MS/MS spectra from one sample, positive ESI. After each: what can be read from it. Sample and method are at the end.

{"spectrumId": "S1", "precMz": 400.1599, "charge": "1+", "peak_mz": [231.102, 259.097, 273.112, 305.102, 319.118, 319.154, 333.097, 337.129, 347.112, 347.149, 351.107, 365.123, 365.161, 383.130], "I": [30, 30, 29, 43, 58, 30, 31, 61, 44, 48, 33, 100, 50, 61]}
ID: Composition C18H26NO9+; not identified further. RT 4.6 min.
Peaks: 365.123 C18H21O8+; 351.107 C17H19O8+; 347.112 C18H19O7+; 337.129 C17H21O7+; 333.097 C17H17O7+; 319.118 C17H19O6+; 305.102 C16H17O6+; 273.112 C16H17O4+; 259.097 C15H15O4+; 231.102 C14H15O3+

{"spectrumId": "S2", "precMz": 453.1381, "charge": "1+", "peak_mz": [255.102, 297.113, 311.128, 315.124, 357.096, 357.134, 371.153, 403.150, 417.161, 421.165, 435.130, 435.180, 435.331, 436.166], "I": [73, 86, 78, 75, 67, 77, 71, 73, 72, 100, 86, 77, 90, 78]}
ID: Unknown. RT 4.6 min.

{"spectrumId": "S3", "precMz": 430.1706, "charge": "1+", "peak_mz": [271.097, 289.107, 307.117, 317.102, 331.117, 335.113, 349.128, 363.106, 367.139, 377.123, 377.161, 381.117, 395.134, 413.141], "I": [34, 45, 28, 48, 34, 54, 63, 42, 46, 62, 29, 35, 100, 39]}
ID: Likely formula C19H24O10 ([M+NH4]+, ion C19H28NO10+). RT 4.6 min.
Peaks: 395.134 C19H23O9+; 381.117 C18H21O9+; 377.123 C19H21O8+; 367.139 C18H23O8+; 349.128 C18H21O7+; 335.113 C17H19O7+; 331.117 C18H19O6+; 317.102 C17H17O6+; 307.117 C16H19O6+; 289.107 C16H17O5+; 271.097 C16H15O4+

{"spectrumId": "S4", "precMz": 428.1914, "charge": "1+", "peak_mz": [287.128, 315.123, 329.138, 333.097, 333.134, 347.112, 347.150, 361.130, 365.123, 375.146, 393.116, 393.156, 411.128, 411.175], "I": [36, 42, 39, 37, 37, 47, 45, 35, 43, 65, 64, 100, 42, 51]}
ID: Composition C20H30NO9+; not identified further. RT 4.6 min.
Peaks: 393.156 C20H25O8+; 365.123 C18H21O8+; 347.150 C19H23O6+; 347.112 C18H19O7+; 333.134 C18H21O6+; 333.097 C17H17O7+; 329.138 C19H21O5+; 315.123 C18H19O5+; 287.128 C17H19O4+

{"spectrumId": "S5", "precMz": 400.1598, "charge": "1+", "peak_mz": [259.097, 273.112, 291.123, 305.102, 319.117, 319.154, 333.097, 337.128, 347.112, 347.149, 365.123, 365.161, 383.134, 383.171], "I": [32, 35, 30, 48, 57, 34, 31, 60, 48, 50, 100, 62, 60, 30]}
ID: Composition C18H26NO9+; not identified further. RT 4.7 min.
Peaks: 383.134 C18H23O9+; 365.123 C18H21O8+; 347.112 C18H19O7+; 337.128 C17H21O7+; 333.097 C17H17O7+; 319.117 C17H19O6+; 305.102 C16H17O6+; 291.123 C16H19O5+; 273.112 C16H17O4+; 259.097 C15H15O4+

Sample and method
Source given for the study: environmental samples
Instrument: Q Exactive
This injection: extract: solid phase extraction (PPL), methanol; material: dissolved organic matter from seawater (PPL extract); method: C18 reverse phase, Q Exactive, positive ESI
Title: Lab ETNP 2017 and 2018
Accession: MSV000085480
